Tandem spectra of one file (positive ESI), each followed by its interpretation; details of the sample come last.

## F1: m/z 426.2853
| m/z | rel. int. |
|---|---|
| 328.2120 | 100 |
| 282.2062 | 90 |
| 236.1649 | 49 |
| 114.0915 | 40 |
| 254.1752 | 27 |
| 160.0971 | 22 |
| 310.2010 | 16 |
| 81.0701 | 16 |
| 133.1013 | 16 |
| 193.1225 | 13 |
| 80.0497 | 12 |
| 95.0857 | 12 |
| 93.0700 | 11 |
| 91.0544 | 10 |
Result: C23H40NO6+; most likely C23H39NO6 as [M+H]+. No structure assigned. Observed at 608 s.
Peaks:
80.0497: C5H6N+
81.0701: C6H9+
91.0544: C7H7+
93.0700: C7H9+
95.0857: C7H11+
114.0915: C6H12NO+
133.1013: C10H13+
160.0971: C7H14NO3+
193.1225: C12H17O2+
236.1649: C14H22NO2+
254.1752: C14H24NO3+
282.2062: C16H28NO3+
310.2010: C17H28NO4+
328.2120: C17H30NO5+ (loss of C6H10O)

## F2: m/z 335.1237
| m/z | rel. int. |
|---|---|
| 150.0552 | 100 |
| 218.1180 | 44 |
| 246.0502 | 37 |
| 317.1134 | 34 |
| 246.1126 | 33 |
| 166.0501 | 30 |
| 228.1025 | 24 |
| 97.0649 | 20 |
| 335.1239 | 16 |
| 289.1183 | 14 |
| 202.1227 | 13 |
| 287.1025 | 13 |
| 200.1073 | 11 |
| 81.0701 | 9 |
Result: Composition C16H19N2O6+; not identified further. Observed at 605 s.
Peaks:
81.0701: C6H9+
97.0649: C6H9O+
150.0552: C8H8NO2+
166.0501: C8H8NO3+
200.1073: C13H14NO+
202.1227: C13H16NO+
218.1180: C13H16NO2+
228.1025: C14H14NO2+
246.1126: C14H16NO3+ (loss of C2H3NO3)
287.1025: C15H15N2O4+ (loss of CH4O2)
289.1183: C15H17N2O4+ (loss of CH2O2)
317.1134: C16H17N2O5+ (loss of H2O)
335.1239: precursor

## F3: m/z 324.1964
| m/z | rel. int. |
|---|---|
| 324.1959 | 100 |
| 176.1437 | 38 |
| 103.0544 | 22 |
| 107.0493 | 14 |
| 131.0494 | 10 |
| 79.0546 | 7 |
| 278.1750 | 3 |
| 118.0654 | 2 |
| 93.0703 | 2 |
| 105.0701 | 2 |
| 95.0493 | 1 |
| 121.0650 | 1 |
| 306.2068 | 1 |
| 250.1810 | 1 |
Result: Composition C21H26NO2+; not identified further. Observed at 588 s.
Peaks:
79.0546: C6H7+
93.0703: C7H9+
103.0544: C8H7+
105.0701: C8H9+
107.0493: C7H7O+
118.0654: C8H8N+
131.0494: C9H7O+
176.1437: C12H18N+
324.1959: precursor

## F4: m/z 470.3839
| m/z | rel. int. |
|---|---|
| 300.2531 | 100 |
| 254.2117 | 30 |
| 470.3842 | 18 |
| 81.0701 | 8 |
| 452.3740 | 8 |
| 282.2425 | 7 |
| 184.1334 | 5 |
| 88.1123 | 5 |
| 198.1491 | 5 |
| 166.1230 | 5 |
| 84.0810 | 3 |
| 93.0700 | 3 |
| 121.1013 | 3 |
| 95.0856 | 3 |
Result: Composition C27H52NO5+; not identified further. Observed at 600 s.
Peaks:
81.0701: C6H9+
88.1123: C5H14N+
166.1230: C10H16NO+
184.1334: C10H18NO2+
198.1491: C11H20NO2+
254.2117: C15H28NO2+
282.2425: C17H32NO2+
300.2531: C17H34NO3+
452.3740: C27H50NO4+ (loss of H2O)
470.3842: precursor

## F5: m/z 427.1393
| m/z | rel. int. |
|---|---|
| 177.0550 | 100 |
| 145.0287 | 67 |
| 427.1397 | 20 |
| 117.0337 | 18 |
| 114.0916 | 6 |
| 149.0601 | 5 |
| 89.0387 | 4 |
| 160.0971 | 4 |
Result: Composition C23H23O8+; not identified further. Observed at 597 s.
Structure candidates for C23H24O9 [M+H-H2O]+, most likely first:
0.14 Diferuloyl glycerol, COc1cc(C=CC(=O)OCC(O)COC(=O)C=Cc2ccc(O)c(OC)c2)ccc1O
0.08 1,2-diferuloyl-glycerol, COc1cc(C=CC(=O)OCC(CO)OC(=O)C=Cc2ccc(O)c(OC)c2)ccc1O
0.78 not listed
Peaks:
117.0337: C8H5O+
145.0287: C9H5O2+
149.0601: C9H9O2+
177.0550: C10H9O3+
427.1397: precursor

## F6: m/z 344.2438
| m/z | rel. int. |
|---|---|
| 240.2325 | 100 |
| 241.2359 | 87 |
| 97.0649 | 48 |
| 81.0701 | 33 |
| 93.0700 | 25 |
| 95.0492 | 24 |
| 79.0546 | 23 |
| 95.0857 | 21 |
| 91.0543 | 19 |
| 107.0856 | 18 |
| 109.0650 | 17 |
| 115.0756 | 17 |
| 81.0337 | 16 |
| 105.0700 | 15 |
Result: Composition C18H34NO5+; not identified further. Observed at 615 s.
Peaks:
79.0546: C6H7+
81.0337: C5H5O+
81.0701: C6H9+
91.0543: C7H7+
93.0700: C7H9+
95.0492: C6H7O+
95.0857: C7H11+
97.0649: C6H9O+
105.0700: C8H9+
107.0856: C8H11+
109.0650: C7H9O+
115.0756: C6H11O2+
240.2325: C15H30NO+

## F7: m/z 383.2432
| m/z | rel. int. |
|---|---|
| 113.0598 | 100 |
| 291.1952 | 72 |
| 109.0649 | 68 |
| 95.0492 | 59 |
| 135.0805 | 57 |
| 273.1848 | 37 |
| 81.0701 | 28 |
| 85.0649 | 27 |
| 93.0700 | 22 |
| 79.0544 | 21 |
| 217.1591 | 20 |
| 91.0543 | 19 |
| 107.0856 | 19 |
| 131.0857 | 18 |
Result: Composition C21H35O6+; not identified further. Observed at 612 s.
Peaks:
79.0544: C6H7+
81.0701: C6H9+
85.0649: C5H9O+
91.0543: C7H7+
93.0700: C7H9+
95.0492: C6H7O+
107.0856: C8H11+
109.0649: C7H9O+
113.0598: C6H9O2+
131.0857: C10H11+
135.0805: C9H11O+
217.1591: C15H21O+
273.1848: C18H25O2+
291.1952: C18H27O3+ (loss of C3H8O3)

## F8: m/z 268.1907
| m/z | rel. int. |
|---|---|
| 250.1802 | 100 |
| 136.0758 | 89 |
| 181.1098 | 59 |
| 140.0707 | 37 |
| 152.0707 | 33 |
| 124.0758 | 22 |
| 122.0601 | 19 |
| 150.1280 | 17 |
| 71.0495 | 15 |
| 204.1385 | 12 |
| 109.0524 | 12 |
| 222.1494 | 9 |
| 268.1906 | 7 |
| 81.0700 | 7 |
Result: C15H26NO3+; most likely C15H25NO3 as [M+H]+. No structure assigned. Observed at 613 s.
Peaks:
71.0495: C4H7O+
81.0700: C6H9+
109.0524: C6H7NO+•
122.0601: C7H8NO+
124.0758: C7H10NO+
136.0758: C8H10NO+
140.0707: C7H10NO2+
150.1280: C10H16N+
152.0707: C8H10NO2+
181.1098: C10H15NO2+•
204.1385: C13H18NO+ (loss of C2H8O2)
222.1494: C13H20NO2+ (loss of C2H6O)
250.1802: C15H24NO2+ (loss of H2O)
268.1906: precursor

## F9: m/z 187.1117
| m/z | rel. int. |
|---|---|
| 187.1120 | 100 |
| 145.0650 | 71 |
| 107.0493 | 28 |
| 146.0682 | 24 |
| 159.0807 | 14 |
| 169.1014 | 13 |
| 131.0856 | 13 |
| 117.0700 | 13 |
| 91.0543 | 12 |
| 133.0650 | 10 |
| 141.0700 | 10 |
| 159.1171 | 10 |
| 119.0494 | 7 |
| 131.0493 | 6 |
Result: Composition C13H15O+; not identified further. Observed at 616 s.
Peaks:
91.0543: C7H7+ (loss of C6H8O)
107.0493: C7H7O+ (loss of C6H8)
117.0700: C9H9+ (loss of C4H6O)
119.0494: C8H7O+ (loss of C5H8)
131.0493: C9H7O+ (loss of C4H8)
131.0856: C10H11+ (loss of C3H4O)
133.0650: C9H9O+ (loss of C4H6)
141.0700: C11H9+ (loss of C2H6O)
145.0650: C10H9O+ (loss of C3H6)
159.0807: C11H11O+ (loss of C2H4)
159.1171: C12H15+ (loss of CO)
169.1014: C13H13+ (loss of H2O)
187.1120: precursor

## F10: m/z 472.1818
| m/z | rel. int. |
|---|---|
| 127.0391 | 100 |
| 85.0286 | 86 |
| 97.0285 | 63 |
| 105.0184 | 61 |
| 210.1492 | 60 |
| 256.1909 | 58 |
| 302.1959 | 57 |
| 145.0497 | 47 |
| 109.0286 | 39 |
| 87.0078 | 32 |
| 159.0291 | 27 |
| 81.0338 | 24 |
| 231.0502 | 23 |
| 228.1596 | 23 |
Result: Composition C21H30NO11+; not identified further. Observed at 614 s.
Peaks:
81.0338: C5H5O+
85.0286: C4H5O2+
87.0078: C3H3O3+
97.0285: C5H5O2+
105.0184: C3H5O4+
109.0286: C6H5O2+
127.0391: C6H7O3+
145.0497: C6H9O4+
159.0291: C6H7O5+
210.1492: C12H20NO2+
228.1596: C12H22NO3+
231.0502: C9H11O7+
256.1909: C14H26NO3+

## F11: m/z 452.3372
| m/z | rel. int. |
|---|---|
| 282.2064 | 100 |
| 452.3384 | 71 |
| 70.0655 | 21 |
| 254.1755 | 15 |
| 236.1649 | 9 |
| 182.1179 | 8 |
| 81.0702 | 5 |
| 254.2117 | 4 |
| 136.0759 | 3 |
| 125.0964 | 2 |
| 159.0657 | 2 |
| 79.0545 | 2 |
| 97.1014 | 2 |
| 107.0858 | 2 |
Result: Ion formula probably C26H46NO5+. Observed at 590 s.
Peaks:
70.0655: C4H8N+
81.0702: C6H9+
182.1179: C10H16NO2+
236.1649: C14H22NO2+
254.1755: C14H24NO3+
282.2064: C16H28NO3+
452.3384: precursor

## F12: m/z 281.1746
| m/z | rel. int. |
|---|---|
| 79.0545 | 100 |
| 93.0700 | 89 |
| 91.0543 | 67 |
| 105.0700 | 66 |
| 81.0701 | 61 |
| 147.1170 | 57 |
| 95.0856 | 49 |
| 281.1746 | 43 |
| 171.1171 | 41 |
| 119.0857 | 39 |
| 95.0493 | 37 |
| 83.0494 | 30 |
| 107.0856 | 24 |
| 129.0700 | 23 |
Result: Composition C16H25O4+; not identified further. Observed at 599 s.
Peaks:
79.0545: C6H7+
81.0701: C6H9+
83.0494: C5H7O+
91.0543: C7H7+
93.0700: C7H9+
95.0493: C6H7O+
95.0856: C7H11+
105.0700: C8H9+
107.0856: C8H11+
119.0857: C9H11+
129.0700: C10H9+
147.1170: C11H15+
171.1171: C13H15+
281.1746: precursor

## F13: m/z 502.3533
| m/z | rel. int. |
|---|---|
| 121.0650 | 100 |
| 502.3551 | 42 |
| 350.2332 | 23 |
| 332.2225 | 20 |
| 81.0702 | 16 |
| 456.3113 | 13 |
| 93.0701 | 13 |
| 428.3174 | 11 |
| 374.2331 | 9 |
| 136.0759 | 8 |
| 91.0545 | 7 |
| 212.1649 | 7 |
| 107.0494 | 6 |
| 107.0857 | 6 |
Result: Composition C30H48NO5+; not identified further. Observed at 587 s.
Peaks:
81.0702: C6H9+
91.0545: C7H7+
93.0701: C7H9+
107.0494: C7H7O+
107.0857: C8H11+
121.0650: C8H9O+
136.0759: C8H10NO+
212.1649: C12H22NO2+
332.2225: C20H30NO3+
350.2332: C20H32NO4+
374.2331: C22H32NO4+
428.3174: C27H42NO3+ (loss of C3H6O2)
456.3113: C28H42NO4+ (loss of C2H6O)
502.3551: precursor

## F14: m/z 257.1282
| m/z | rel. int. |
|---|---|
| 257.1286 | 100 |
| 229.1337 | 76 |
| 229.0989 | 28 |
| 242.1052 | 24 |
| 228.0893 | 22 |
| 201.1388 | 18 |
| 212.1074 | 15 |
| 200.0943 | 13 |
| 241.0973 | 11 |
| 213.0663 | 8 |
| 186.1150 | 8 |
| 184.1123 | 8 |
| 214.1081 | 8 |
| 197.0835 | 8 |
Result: Composition C15H17N2O2+; not identified further. Observed at 604 s.
Peaks:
184.1123: C13H14N+ (loss of C2H3NO2)
186.1150: C12H14N2+•
200.0943: C12H12N2O+•
201.1388: C13H17N2+ (loss of C2O2)
212.1074: C14H14NO+ (loss of CH3NO)
213.0663: C12H9N2O2+ (loss of C3H8)
228.0893: C13H12N2O2+•
229.1337: C14H17N2O+ (loss of CO)
241.0973: C14H13N2O2+ (loss of CH4)
242.1052: C14H14N2O2+•
257.1286: precursor

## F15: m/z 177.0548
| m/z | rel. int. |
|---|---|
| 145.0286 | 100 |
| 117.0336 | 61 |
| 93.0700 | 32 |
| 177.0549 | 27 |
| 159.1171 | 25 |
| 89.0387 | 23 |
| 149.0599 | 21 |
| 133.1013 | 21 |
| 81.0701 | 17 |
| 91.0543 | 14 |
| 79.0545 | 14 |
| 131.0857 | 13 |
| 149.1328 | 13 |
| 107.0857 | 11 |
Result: C10H9O3+; most likely C10H8O3 as [M+H]+. No structure assigned. Observed at 619 s.
Peaks:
79.0545: C6H7+ (loss of C4H2O3)
89.0387: C7H5+ (loss of C3H4O3)
91.0543: C7H7+ (loss of C3H2O3)
93.0700: C7H9+ (loss of C3O3)
117.0336: C8H5O+ (loss of C2H4O2)
145.0286: C9H5O2+ (loss of CH4O)
149.0599: C9H9O2+ (loss of CO)
177.0549: precursor

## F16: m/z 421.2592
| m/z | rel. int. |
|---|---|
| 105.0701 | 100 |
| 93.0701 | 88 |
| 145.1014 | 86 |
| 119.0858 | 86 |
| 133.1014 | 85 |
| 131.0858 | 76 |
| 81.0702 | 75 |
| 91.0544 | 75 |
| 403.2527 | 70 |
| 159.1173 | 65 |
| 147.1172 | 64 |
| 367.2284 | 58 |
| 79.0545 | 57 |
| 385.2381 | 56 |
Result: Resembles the [M+H]+ spectrum of Bufalin (CC12CCC(O)CC1CCC1C2CCC2(C)C(c3ccc(=O)oc3)CCC12O, m/z 387.2530); the precursor differs by +H2O2. (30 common, 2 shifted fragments) Ion C24H37O6+, neutral C24H36O6. Most simply two hydroxyls across a double bond, position undetermined. The scaffold is a hypothesis. Observed at 587 s.
Peaks:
79.0545: C6H7+
81.0702: C6H9+
91.0544: C7H7+
93.0701: C7H9+
105.0701: C8H9+
119.0858: C9H11+
131.0858: C10H11+
133.1014: C10H13+
145.1014: C11H13+
147.1172: C11H15+
159.1173: C12H15+
385.2381: C24H33O4+ (loss of 2 H2O)

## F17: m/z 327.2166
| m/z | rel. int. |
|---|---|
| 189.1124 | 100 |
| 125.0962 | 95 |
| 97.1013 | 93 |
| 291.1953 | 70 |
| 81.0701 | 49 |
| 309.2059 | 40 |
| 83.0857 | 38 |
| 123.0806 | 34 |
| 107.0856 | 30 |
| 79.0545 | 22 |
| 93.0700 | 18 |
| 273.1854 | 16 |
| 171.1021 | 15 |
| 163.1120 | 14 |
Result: C18H31O5+; most likely C18H30O5 as [M+H]+. No structure assigned. Observed at 604 s.
Peaks:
79.0545: C6H7+
81.0701: C6H9+
83.0857: C6H11+
93.0700: C7H9+
97.1013: C7H13+
107.0856: C8H11+
123.0806: C8H11O+
125.0962: C8H13O+
163.1120: C11H15O+
171.1021: C9H15O3+
189.1124: C9H17O4+
273.1854: C18H25O2+ (loss of 3 H2O)
291.1953: C18H27O3+ (loss of 2 H2O)
309.2059: C18H29O4+ (loss of H2O)

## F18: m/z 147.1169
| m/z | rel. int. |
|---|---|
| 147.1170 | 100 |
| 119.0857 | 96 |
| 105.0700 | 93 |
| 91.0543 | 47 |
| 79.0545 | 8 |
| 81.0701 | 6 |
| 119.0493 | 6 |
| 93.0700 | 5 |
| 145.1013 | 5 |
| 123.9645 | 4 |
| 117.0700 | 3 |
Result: Composition C11H15+; not identified further. Observed at 604 s.
Peaks:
79.0545: C6H7+ (loss of C5H8)
81.0701: C6H9+ (loss of C5H6)
91.0543: C7H7+ (loss of C4H8)
93.0700: C7H9+ (loss of C4H6)
105.0700: C8H9+ (loss of C3H6)
119.0857: C9H11+ (loss of C2H4)
147.1170: precursor

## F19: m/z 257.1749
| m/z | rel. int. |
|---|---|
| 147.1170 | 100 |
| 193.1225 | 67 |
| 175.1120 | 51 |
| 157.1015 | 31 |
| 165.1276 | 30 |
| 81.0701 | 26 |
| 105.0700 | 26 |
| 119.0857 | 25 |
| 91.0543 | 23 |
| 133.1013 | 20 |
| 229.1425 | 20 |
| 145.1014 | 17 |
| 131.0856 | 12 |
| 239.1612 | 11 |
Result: Composition C14H25O4+; not identified further. Class: Fatty Acyls. Observed at 607 s.
Peaks:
81.0701: C6H9+
91.0543: C7H7+
105.0700: C8H9+
119.0857: C9H11+
131.0856: C10H11+
133.1013: C10H13+
145.1014: C11H13+
147.1170: C11H15+
157.1015: C12H13+
165.1276: C11H17O+ (loss of C3H8O3)
175.1120: C12H15O+ (loss of C2H10O3)
193.1225: C12H17O2+ (loss of C2H8O2)

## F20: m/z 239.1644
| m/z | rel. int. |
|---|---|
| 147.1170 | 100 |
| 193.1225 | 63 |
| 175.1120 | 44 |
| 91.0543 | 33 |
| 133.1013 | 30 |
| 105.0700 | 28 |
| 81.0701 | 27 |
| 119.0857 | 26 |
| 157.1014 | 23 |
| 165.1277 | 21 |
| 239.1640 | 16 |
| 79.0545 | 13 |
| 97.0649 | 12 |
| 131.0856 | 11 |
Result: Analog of Methyl jasmonate (CCC=CCC1C(=O)CCC1CC(=O)OC); mass difference +14.0157, +CH2. (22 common, 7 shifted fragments) Ion C14H23O3+, neutral C14H22O3. The formula is firmer than the structure. Observed at 606 s.
Peaks:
79.0545: C6H7+
81.0701: C6H9+
91.0543: C7H7+
97.0649: C6H9O+
105.0700: C8H9+
119.0857: C9H11+
131.0856: C10H11+
133.1013: C10H13+
147.1170: C11H15+ (loss of C3H8O3)
165.1277: C11H17O+ (loss of C3H6O2)
175.1120: C12H15O+ (loss of C2H8O2)
193.1225: C12H17O2+ (loss of C2H6O)
239.1640: precursor

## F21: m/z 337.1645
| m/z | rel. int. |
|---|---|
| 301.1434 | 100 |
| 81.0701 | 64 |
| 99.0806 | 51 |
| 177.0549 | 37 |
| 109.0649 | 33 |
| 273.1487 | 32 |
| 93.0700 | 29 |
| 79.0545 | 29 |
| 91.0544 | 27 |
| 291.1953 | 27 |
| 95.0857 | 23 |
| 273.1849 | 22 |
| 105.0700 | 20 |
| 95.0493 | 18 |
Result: C18H25O6+; most likely C18H24O6 as [M+H]+. No structure assigned. Observed at 609 s.
Peaks:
79.0545: C6H7+
81.0701: C6H9+
91.0544: C7H7+
93.0700: C7H9+
95.0493: C6H7O+
95.0857: C7H11+
99.0806: C6H11O+
105.0700: C8H9+
109.0649: C7H9O+
177.0549: C10H9O3+
273.1487: C17H21O3+ (loss of CH2O2 + H2O)
301.1434: C18H21O4+ (loss of 2 H2O)

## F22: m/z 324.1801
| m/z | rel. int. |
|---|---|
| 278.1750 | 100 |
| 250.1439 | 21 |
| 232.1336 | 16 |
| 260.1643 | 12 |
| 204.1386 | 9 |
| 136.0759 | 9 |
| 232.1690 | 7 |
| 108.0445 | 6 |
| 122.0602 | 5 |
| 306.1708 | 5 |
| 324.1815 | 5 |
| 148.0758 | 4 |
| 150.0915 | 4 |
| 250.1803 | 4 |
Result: C17H26NO5+; most likely C17H25NO5 as [M+H]+. No structure assigned. Observed at 608 s.
Peaks:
108.0445: C6H6NO+
122.0602: C7H8NO+
136.0759: C8H10NO+
148.0758: C9H10NO+
150.0915: C9H12NO+
204.1386: C13H18NO+
232.1336: C14H18NO2+ (loss of C3H8O3)
232.1690: C15H22NO+ (loss of C2H4O4)
250.1439: C14H20NO3+ (loss of C3H6O2)
250.1803: C15H24NO2+ (loss of C2H2O3)
260.1643: C16H22NO2+ (loss of CH2O2 + H2O)
278.1750: C16H24NO3+ (loss of CH2O2)
306.1708: C17H24NO4+ (loss of H2O)
324.1815: precursor

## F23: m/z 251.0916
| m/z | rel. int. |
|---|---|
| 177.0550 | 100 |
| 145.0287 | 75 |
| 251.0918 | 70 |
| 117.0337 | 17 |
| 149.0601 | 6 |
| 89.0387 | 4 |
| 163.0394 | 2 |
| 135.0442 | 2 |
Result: Composition C13H15O5+; not identified further. Observed at 592 s.
Structure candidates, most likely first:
0.17 COc1cc(C=CC(=O)OCC2CO2)ccc1O as [M+H]+
0.16 1-feruloyl-glycerol, COc1cc(C=CC(=O)OCC(O)CO)ccc1O as [M+H-H2O]+
0.67 not listed
Peaks:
89.0387: C7H5+
117.0337: C8H5O+
145.0287: C9H5O2+
149.0601: C9H9O2+
177.0550: C10H9O3+ (loss of C3H6O2)
251.0918: precursor

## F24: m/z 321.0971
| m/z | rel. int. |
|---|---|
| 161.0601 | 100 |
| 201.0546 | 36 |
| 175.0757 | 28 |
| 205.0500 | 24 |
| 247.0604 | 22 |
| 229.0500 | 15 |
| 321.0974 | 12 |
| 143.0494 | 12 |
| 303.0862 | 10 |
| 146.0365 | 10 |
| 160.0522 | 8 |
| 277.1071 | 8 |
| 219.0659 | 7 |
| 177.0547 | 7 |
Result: Composition C16H17O7+; not identified further. Observed at 597 s.
Peaks:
143.0494: C10H7O+
146.0365: C9H6O2+•
161.0601: C10H9O2+
175.0757: C11H11O2+
177.0547: C10H9O3+
201.0546: C12H9O3+
205.0500: C11H9O4+
219.0659: C12H11O4+
229.0500: C13H9O4+ (loss of C3H8O3)
247.0604: C13H11O5+ (loss of C3H6O2)
277.1071: C15H17O5+ (loss of CO2)
303.0862: C16H15O6+ (loss of H2O)
321.0974: precursor

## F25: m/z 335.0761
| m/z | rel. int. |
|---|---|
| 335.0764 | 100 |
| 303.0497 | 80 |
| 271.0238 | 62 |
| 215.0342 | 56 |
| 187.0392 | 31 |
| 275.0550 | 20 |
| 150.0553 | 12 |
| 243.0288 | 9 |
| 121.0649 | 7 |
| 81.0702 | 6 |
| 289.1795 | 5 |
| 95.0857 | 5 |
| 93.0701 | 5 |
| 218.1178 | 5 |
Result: C16H15O8+; most likely C16H14O8 as [M+H]+. No structure assigned. Observed at 610 s.
Peaks:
81.0702: C6H9+
93.0701: C7H9+
121.0649: C8H9O+
187.0392: C11H7O3+
215.0342: C12H7O4+
243.0288: C13H7O5+ (loss of C3H8O3)
275.0550: C14H11O6+ (loss of C2H4O2)
303.0497: C15H11O7+ (loss of CH4O)
335.0764: precursor

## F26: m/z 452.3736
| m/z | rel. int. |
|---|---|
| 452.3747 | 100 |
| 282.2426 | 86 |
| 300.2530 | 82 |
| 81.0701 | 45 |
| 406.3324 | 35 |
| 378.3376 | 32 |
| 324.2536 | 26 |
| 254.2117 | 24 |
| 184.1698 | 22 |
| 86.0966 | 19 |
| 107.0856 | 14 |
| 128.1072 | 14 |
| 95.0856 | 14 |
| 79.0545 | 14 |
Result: Ion formula probably C27H50NO4+. Observed at 605 s.
Peaks:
79.0545: C6H7+
81.0701: C6H9+
86.0966: C5H12N+
95.0856: C7H11+
107.0856: C8H11+
128.1072: C7H14NO+
184.1698: C11H22NO+
254.2117: C15H28NO2+
282.2426: C17H32NO2+
300.2530: C17H34NO3+
324.2536: C19H34NO3+
378.3376: C24H44NO2+ (loss of C3H6O2)
406.3324: C25H44NO3+ (loss of C2H6O)
452.3747: precursor

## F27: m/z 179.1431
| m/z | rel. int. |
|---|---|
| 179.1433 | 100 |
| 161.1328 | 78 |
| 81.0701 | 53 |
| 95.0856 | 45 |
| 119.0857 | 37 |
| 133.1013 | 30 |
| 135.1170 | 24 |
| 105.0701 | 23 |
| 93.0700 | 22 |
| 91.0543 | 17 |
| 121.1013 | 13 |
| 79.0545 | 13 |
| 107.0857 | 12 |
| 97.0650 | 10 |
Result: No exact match. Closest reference: 10-Hydroxydecanoic acid, O=C(O)CCCCCCCCCO ([M+H-2H2O]+ 153.1274), shifted by +26.0157 (+C2H2). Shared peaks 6, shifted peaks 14. That gives C12H19O+. Likely change: C2H2 more (two carbons and a double bond). The link is tentative. Observed at 605 s.
Peaks:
79.0545: C6H7+
81.0701: C6H9+ (loss of C6H10O)
91.0543: C7H7+ (loss of C5H12O)
93.0700: C7H9+ (loss of C5H10O)
95.0856: C7H11+ (loss of C5H8O)
97.0650: C6H9O+ (loss of C6H10)
105.0701: C8H9+ (loss of C4H10O)
107.0857: C8H11+ (loss of C4H8O)
119.0857: C9H11+ (loss of C3H8O)
121.1013: C9H13+ (loss of C3H6O)
133.1013: C10H13+ (loss of C2H6O)
135.1170: C10H15+ (loss of C2H4O)
161.1328: C12H17+ (loss of H2O)
179.1433: precursor

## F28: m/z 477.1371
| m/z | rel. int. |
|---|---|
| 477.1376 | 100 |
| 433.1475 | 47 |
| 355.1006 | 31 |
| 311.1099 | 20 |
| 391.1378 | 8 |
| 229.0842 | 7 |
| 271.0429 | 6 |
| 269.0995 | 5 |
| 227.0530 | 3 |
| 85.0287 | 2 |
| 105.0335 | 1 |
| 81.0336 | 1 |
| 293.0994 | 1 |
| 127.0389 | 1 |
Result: C21H26NaO11+; most likely C21H26O11 as [M+Na]+. No structure assigned. Observed at 614 s.
Structure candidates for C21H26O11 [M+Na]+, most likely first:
0.15 CC(=CCOC(=O)c1ccccc1)COC1OC(COC(=O)CC(=O)O)C(O)C(O)C1O (in silico)
0.85 not listed
Peaks:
227.0530: C8H12NaO6+
229.0842: C12H14NaO3+
269.0995: C11H18NaO6+
271.0429: C9H12NaO8+
311.1099: C13H20NaO7+
355.1006: C14H20NaO9+
391.1378: C18H24NaO8+ (loss of C3H2O3)
433.1475: C20H26NaO9+ (loss of CO2)
477.1376: precursor

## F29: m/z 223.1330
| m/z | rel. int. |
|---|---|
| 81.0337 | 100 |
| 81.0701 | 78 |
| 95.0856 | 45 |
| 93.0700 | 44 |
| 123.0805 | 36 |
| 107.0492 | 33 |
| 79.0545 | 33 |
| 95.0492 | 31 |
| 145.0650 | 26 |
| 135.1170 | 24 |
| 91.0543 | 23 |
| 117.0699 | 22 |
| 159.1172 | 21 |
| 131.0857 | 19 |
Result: Composition C13H19O3+; not identified further. Observed at 616 s.
Peaks:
79.0545: C6H7+
81.0337: C5H5O+
81.0701: C6H9+
91.0543: C7H7+
93.0700: C7H9+
95.0492: C6H7O+
95.0856: C7H11+
107.0492: C7H7O+
117.0699: C9H9+
123.0805: C8H11O+
131.0857: C10H11+ (loss of C3H8O3)
135.1170: C10H15+ (loss of C3H4O3)
145.0650: C10H9O+ (loss of C3H10O2)
159.1172: C12H15+ (loss of CH2O2 + H2O)

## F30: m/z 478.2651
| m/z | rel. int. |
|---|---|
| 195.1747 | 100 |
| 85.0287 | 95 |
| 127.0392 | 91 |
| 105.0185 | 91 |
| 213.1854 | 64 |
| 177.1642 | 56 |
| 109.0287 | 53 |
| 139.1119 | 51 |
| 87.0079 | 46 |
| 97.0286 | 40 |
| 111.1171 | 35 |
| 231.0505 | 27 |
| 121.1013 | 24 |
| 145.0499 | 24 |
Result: C22H40NO10+; most likely C22H36O10 as [M+NH4]+. No structure assigned. Observed at 587 s.
Peaks:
85.0287: C4H5O2+
87.0079: C3H3O3+
97.0286: C5H5O2+
105.0185: C3H5O4+
109.0287: C6H5O2+
111.1171: C8H15+
121.1013: C9H13+
127.0392: C6H7O3+
139.1119: C9H15O+
145.0499: C6H9O4+
177.1642: C13H21+
195.1747: C13H23O+
213.1854: C13H25O2+
231.0505: C9H11O7+

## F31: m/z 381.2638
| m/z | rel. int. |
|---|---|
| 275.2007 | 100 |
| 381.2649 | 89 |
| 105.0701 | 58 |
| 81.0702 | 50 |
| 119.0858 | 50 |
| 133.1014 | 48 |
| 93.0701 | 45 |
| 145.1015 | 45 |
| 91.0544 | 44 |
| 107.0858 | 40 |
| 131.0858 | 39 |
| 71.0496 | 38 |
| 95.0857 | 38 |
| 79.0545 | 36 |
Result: Composition C22H37O5+; not identified further. Observed at 588 s.
Peaks:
71.0496: C4H7O+
79.0545: C6H7+
81.0702: C6H9+
91.0544: C7H7+
93.0701: C7H9+
95.0857: C7H11+
105.0701: C8H9+
107.0858: C8H11+
119.0858: C9H11+
131.0858: C10H11+
133.1014: C10H13+
145.1015: C11H13+
275.2007: C18H27O2+
381.2649: precursor

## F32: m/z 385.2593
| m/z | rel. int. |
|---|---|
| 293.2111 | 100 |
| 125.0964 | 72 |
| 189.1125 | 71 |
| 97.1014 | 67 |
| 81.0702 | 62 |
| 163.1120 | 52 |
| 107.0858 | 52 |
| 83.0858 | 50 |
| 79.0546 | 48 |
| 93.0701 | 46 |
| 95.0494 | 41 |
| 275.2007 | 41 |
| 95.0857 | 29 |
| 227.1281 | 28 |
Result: Composition C21H37O6+; not identified further. Observed at 593 s.
Peaks:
79.0546: C6H7+
81.0702: C6H9+
83.0858: C6H11+
93.0701: C7H9+
95.0494: C6H7O+
95.0857: C7H11+
97.1014: C7H13+
107.0858: C8H11+
125.0964: C8H13O+
163.1120: C11H15O+
189.1125: C9H17O4+
227.1281: C12H19O4+
275.2007: C18H27O2+
293.2111: C18H29O3+ (loss of C3H8O3)

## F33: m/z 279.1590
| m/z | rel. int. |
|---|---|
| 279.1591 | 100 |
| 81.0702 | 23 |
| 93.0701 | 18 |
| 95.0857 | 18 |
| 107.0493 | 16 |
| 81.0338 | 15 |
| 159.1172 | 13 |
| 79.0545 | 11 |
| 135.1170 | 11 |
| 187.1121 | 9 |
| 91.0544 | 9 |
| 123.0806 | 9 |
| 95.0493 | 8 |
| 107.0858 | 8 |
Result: Composition C16H23O4+; not identified further. Observed at 590 s.
Peaks:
79.0545: C6H7+
81.0338: C5H5O+
81.0702: C6H9+
91.0544: C7H7+
93.0701: C7H9+
95.0493: C6H7O+
95.0857: C7H11+
107.0493: C7H7O+
107.0858: C8H11+
123.0806: C8H11O+
135.1170: C10H15+
159.1172: C12H15+
187.1121: C13H15O+ (loss of C3H8O3)
279.1591: precursor

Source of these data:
Organism listed for the study: Solanum lycopersicum
MS platform: Q Exactive
Preparation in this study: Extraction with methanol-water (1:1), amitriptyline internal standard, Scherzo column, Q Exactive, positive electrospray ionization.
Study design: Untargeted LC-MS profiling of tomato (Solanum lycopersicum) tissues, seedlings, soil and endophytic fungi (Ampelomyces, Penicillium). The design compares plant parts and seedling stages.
Run details: method: Scherzo column, positive ESI, Q Exactive; extract: methanol-water (1:1); material: soil
Study: Tomato Endophyte Positive Mode
Repository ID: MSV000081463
